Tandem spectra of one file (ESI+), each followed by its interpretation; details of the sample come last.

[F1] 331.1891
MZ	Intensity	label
55.055	625	C4H7+
57.034	579	C3H5O+
67.054	528	C5H7+
93.069	701	C7H9+
95.085	548	C7H11+
105.069	510	C8H9+
107.086	683	C8H11+
109.100	549	C8H13+
119.085	629	C9H11+
121.101	621
135.080	999	C9H11O+
157.101	599	C12H13+
169.102	544	C13H13+
173.096	543	C12H13O+
175.076	539	C11H11O2+
187.112	632	C13H15O+
201.092	851	C13H13O2+
255.138	600	C17H19O2+ loss of C3H8O2
Identity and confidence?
Composition C20H27O4+; not identified further. Retention 7.7 min.

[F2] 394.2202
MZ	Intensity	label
69.070	937	C5H9+
95.086	681	C7H11+
119.085	548	C9H11+
123.044	621	C7H7O2+
133.101	565	C10H13+
173.096	388	C12H13O+
189.092	468	C12H13O2+
201.127	426	C14H17O+
211.111	530	C15H15O+
211.148	379	C16H19+
225.127	453
227.142	556
229.160	758	C16H21O+
239.143	456
255.139	838
267.174	999	C19H23O+
275.164	483	C17H23O3+
285.185	787	C19H25O2+
Best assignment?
Ion C21H32NO6+, likely [M+NH4]+ of C21H28O6; structure open. Retention 7.7 min.
Ranked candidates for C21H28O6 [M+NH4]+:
  CC(C)C1=C(O)C2=C(C(=O)C1=O)C1(C)CCCC(C)(C)C1C(O)C2OC=O (10%)
  not listed (90%)

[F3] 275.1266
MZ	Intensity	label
55.055	109	C4H7+
59.049	539	C3H7O+
115.054	144	C9H7+
128.062	130	C10H8+•
129.070	226	C10H9+
143.086	109	C11H11+
154.077	141	C12H10+•
157.065	122	C11H9O+
169.101	482	C13H13+
172.051	186	C11H8O2+•
174.068	140	C11H10O2+•
175.075	127	C11H11O2+
182.073	132	C13H10O+•
187.075	999	C12H11O2+ loss of C4H8O2
197.096	239	C14H13O+ loss of C2H6O3
201.091	116	C13H13O2+ loss of C3H6O2
214.100	144	C14H14O2+•
229.123	294	C15H17O2+ loss of CH2O2
What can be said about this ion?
Composition C16H19O4+; not identified further. Retention 7.7 min.

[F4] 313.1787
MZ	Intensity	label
93.070	292	C7H9+
95.086	282	C7H11+
105.071	648	C8H9+
107.085	361	C8H11+
133.100	402	C10H13+
135.079	283
159.116	294	C12H15+
169.100	500
173.096	999	C12H13O+
175.112	293	C12H15O+
183.117	320	C14H15+
197.094	339
201.092	638	C13H13O2+
211.112	375	C15H15O+
224.120	401	C16H16O+•
247.111	366	C18H15O+ loss of C2H10O2
262.136	452	C19H18O+•
267.175	303	C19H23O+ loss of CH2O2
Best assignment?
Composition C20H25O3+; not identified further. Retention 7.7 min.

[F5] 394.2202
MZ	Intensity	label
69.070	678	C5H9+
93.070	448	C7H9+
95.086	879	C7H11+
119.086	447	C9H11+
133.100	582
169.100	444
183.117	546	C14H15+
189.091	485	C12H13O2+
189.128	486	C13H17O+
211.112	636	C15H15O+
211.147	691	C16H19+
217.086	488	C13H13O3+
225.127	685
227.142	580
229.159	865	C16H21O+
255.140	576
267.175	999	C19H23O+
285.187	749
Annotation?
Ion C21H32NO6+, likely [M+NH4]+ of C21H28O6; structure open. Retention 7.7 min.
Ranked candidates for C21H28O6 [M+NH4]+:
  CC(C)C1=C(O)C2=C(C(=O)C1=O)C1(C)CCCC(C)(C)C1C(O)C2OC=O (10%)
  not listed (90%)

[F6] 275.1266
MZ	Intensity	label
59.049	475	C3H7O+
128.062	122	C10H8+•
129.070	200	C10H9+
137.060	164	C8H9O2+
141.069	124	C11H9+
144.057	142	C10H8O+•
154.078	198	C12H10+•
157.065	234	C11H9O+
169.101	465	C13H13+
171.083	129
173.059	122	C11H9O2+
174.067	153	C11H10O2+•
175.075	168	C11H11O2+
182.073	101	C13H10O+•
187.075	999	C12H11O2+ loss of C4H8O2
197.097	507	C14H13O+ loss of C2H6O3
214.099	127	C14H14O2+•
229.123	459	C15H17O2+ loss of CH2O2
What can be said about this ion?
Composition C16H19O4+; not identified further. Retention 7.7 min.

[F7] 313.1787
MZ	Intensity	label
55.054	212	C4H7+
69.070	219	C5H9+
91.054	231	C7H7+
107.086	409	C8H11+
119.085	287	C9H11+
131.085	233	C10H11+
133.101	294	C10H13+
143.085	219	C11H11+
169.100	247	C13H13+
173.096	999	C12H13O+
183.116	299	C14H15+
196.088	371	C14H12O+•
201.091	377	C13H13O2+
209.095	270
211.111	241	C15H15O+
225.127	401	C16H17O+ loss of C4H8O2
247.113	248
262.136	324	C19H18O+•
Best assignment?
Composition C20H25O3+; not identified further. Retention 7.7 min.

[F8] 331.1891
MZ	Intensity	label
55.055	605	C4H7+
57.033	660	C3H5O+
69.033	386	C4H5O+
69.070	999	C5H9+
81.070	390	C6H9+
93.070	419	C7H9+
105.070	709	C8H9+
107.085	995	C8H11+
119.085	365	C9H11+
121.100	445
143.085	405	C11H11+
157.100	455
159.116	468	C12H15+
161.096	405	C11H13O+
161.132	404	C12H17+
173.095	434
199.112	548	C14H15O+
267.174	394	C19H23O+ loss of CH2O2 + H2O
Best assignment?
Composition C20H27O4+; not identified further. Retention 7.7 min.

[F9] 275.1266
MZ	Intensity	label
59.049	274	C3H7O+
115.054	114	C9H7+
129.070	247	C10H9+
137.059	108	C8H9O2+
141.069	114	C11H9+
145.064	140	C10H9O+
154.077	210	C12H10+•
157.065	217	C11H9O+
169.101	501	C13H13+
171.080	118	C12H11O+
172.051	155	C11H8O2+•
173.059	172	C11H9O2+
174.067	288	C11H10O2+•
187.075	999	C12H11O2+ loss of C4H8O2
189.090	130	C12H13O2+ loss of C4H6O2
197.096	453	C14H13O+ loss of C2H6O3
214.099	208	C14H14O2+•
229.122	302	C15H17O2+ loss of CH2O2
What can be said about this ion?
Composition C16H19O4+; not identified further. Retention 7.7 min.

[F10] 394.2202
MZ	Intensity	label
69.070	660	C5H9+
95.086	666	C7H11+
123.043	718	C7H7O2+
145.101	445	C11H13+
173.096	577	C12H13O+
175.075	396	C11H11O2+
189.090	358	C12H13O2+
189.128	344	C13H17O+
199.148	510	C15H19+
211.112	651	C15H15O+
211.148	680	C16H19+
225.127	436
227.143	997	C16H19O+
229.158	798	C16H21O+
239.144	410
267.174	761	C19H23O+
285.184	999	C19H25O2+
313.180	382	C20H25O3+ loss of CH7NO3
Which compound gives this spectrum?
Ion C21H32NO6+, likely [M+NH4]+ of C21H28O6; structure open. Retention 7.7 min.
Ranked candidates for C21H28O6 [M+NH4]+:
  CC(C)C1=C(O)C2=C(C(=O)C1=O)C1(C)CCCC(C)(C)C1C(O)C2OC=O (10%)
  not listed (90%)

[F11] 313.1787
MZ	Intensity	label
55.055	216	C4H7+
91.055	259	C7H7+
93.070	218	C7H9+
105.069	292
121.101	214
133.101	317	C10H13+
143.085	240	C11H11+
169.101	279	C13H13+
173.096	999	C12H13O+
197.096	363	C14H13O+
197.132	285	C15H17+
199.111	231
201.091	284	C13H13O2+
209.095	232
211.111	316	C15H15O+
223.112	298	C16H15O+ loss of C4H10O2
237.129	246
247.111	285	C18H15O+ loss of C2H10O2
What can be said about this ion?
Composition C20H25O3+; not identified further. Retention 7.7 min.

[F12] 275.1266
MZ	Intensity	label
59.049	411	C3H7O+
128.062	129	C10H8+•
129.070	310	C10H9+
137.060	179	C8H9O2+
141.069	132	C11H9+
144.056	146	C10H8O+•
154.078	201	C12H10+•
157.065	180	C11H9O+
169.101	567	C13H13+
172.053	150	C11H8O2+•
174.068	208	C11H10O2+•
179.086	128	C14H11+ loss of C2H8O4
182.073	153	C13H10O+•
187.076	999	C12H11O2+ loss of C4H8O2
197.096	504	C14H13O+ loss of C2H6O3
201.055	154	C12H9O3+ loss of C4H10O
214.098	200	C14H14O2+•
229.122	497	C15H17O2+ loss of CH2O2
Identity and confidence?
Composition C16H19O4+; not identified further. Retention 7.7 min.

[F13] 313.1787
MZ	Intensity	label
55.054	312	C4H7+
105.070	565	C8H9+
107.085	276	C8H11+
119.086	243	C9H11+
121.102	414
133.101	306	C10H13+
157.101	276	C12H13+
169.101	328	C13H13+
173.096	999	C12H13O+
197.133	308	C15H17+
201.091	519	C13H13O2+
209.096	430	C15H13O+
209.131	280
211.111	390	C15H15O+
224.119	396	C16H16O+•
225.128	322	C16H17O+ loss of C4H8O2
237.126	291
247.111	327	C18H15O+ loss of C2H10O2
What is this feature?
Composition C20H25O3+; not identified further. Retention 7.7 min.

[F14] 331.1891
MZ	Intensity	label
55.055	565	C4H7+
57.033	602	C3H5O+
67.055	427	C5H7+
69.034	498	C4H5O+
69.070	443	C5H9+
91.054	541	C7H7+
93.070	589	C7H9+
105.070	704	C8H9+
107.086	999	C8H11+
121.066	502	C8H9O+
133.101	453	C10H13+
135.080	558	C9H11O+
143.084	445
155.085	471	C12H11+
159.117	450	C12H15+
181.101	457	C14H13+
183.117	539	C14H15+
185.096	685	C13H13O+
Identity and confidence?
Ion C20H27O4+, likely [M+H]+ of C20H26O4; structure open. Retention 7.8 min.

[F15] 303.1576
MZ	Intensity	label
55.055	92	C4H7+
95.085	153	C7H11+
103.054	134	C8H7+
128.062	58
131.049	193	C9H7O+
137.059	71	C8H9O2+
143.085	165	C11H11+
161.059	63	C10H9O2+
163.076	259	C10H11O2+
171.081	999	C12H11O+
179.070	82	C10H11O3+
187.076	279	C12H11O2+
201.091	96	C13H13O2+
203.107	108	C13H15O2+
207.065	109	C11H11O4+ loss of C7H12
217.121	50
228.114	57
257.154	342	C17H21O2+ loss of CH2O2
Identity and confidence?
Composition C18H23O4+; not identified further. Retention 7.8 min.

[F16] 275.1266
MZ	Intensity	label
59.050	379	C3H7O+
129.070	267	C10H9+
137.060	156	C8H9O2+
145.066	111	C10H9O+
154.078	168	C12H10+•
157.065	170	C11H9O+
161.060	125	C10H9O2+
169.102	518	C13H13+
171.081	130	C12H11O+
172.052	232	C11H8O2+•
174.068	234	C11H10O2+•
179.085	111	C14H11+ loss of C2H8O4
182.074	114
187.076	999	C12H11O2+ loss of C4H8O2
197.097	456	C14H13O+ loss of C2H6O3
199.076	110	C13H11O2+ loss of C3H8O2
214.099	150	C14H14O2+•
229.123	381	C15H17O2+ loss of CH2O2
What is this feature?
Composition C16H19O4+; not identified further. Retention 7.8 min.

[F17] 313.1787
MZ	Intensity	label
55.055	219	C4H7+
69.070	314	C5H9+
107.086	232	C8H11+
133.102	426	C10H13+
145.102	196	C11H13+
157.101	227	C12H13+
169.102	231
173.096	999	C12H13O+
197.132	191	C15H17+
201.092	473	C13H13O2+
207.118	193	C16H15+
210.105	378
211.112	199	C15H15O+
224.120	225	C16H16O+•
225.127	287	C16H17O+ loss of C4H8O2
237.128	254	C17H17O+ loss of C3H8O2
247.111	245	C18H15O+ loss of C2H10O2
262.136	209	C19H18O+•
Best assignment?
Composition C20H25O3+; not identified further. Retention 7.8 min.

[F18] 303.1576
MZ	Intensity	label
55.055	60	C4H7+
95.086	131	C7H11+
103.054	60	C8H7+
131.049	57	C9H7O+
137.060	201	C8H9O2+
143.086	178	C11H11+
151.075	78	C9H11O2+
163.076	266	C10H11O2+
171.081	999	C12H11O+
173.060	92	C11H9O2+
179.071	102	C10H11O3+
187.076	256	C12H11O2+
189.091	62	C12H13O2+
201.091	73	C13H13O2+
203.107	104	C13H15O2+
225.128	101	C16H17O+ loss of C2H6O3
228.115	76
257.155	363	C17H21O2+ loss of CH2O2
Which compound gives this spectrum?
Composition C18H23O4+; not identified further. Retention 7.8 min.

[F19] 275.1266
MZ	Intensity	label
59.049	337	C3H7O+
129.070	222	C10H9+
137.060	133	C8H9O2+
141.069	164	C11H9+
154.077	132	C12H10+•
157.065	211	C11H9O+
169.101	487	C13H13+
172.052	162	C11H8O2+•
173.059	123	C11H9O2+
174.067	272	C11H10O2+•
175.076	125	C11H11O2+
179.085	153	C14H11+ loss of C2H8O4
185.060	131	C12H9O2+ loss of C4H10O2
187.075	999	C12H11O2+ loss of C4H8O2
197.097	456	C14H13O+ loss of C2H6O3
199.075	156	C13H11O2+ loss of C3H8O2
214.098	149
229.123	320	C15H17O2+ loss of CH2O2
Annotation?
Composition C16H19O4+; not identified further. Retention 7.8 min.

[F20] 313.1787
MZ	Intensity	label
67.055	159	C5H7+
69.070	179	C5H9+
91.054	460	C7H7+
105.070	438	C8H9+
107.086	222	C8H11+
133.101	397	C10H13+
173.095	999	C12H13O+
183.116	249
195.079	167
197.096	203	C14H13O+
199.111	162	C14H15O+
201.091	332	C13H13O2+
210.105	224	C15H14O+•
211.112	295	C15H15O+
224.120	257	C16H16O+•
225.128	242	C16H17O+ loss of C4H8O2
247.111	190	C18H15O+ loss of C2H10O2
262.134	160	C19H18O+•
What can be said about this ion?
Composition C20H25O3+; not identified further. Retention 7.8 min.

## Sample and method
Organism or sample type: Sandwithia guyanensis
MS platform: 6520 Quadrupole Time-of-Flight LC/MS
Preparation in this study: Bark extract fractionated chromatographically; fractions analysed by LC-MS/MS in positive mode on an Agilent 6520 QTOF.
Study design: Untargeted LC-MS/MS profiling of a Sandwithia guyanensis bark extract and its chromatographic fractions. The runs are fractions of one extract, so no group comparison is designed.
Fraction: F6
Material: bark
Title: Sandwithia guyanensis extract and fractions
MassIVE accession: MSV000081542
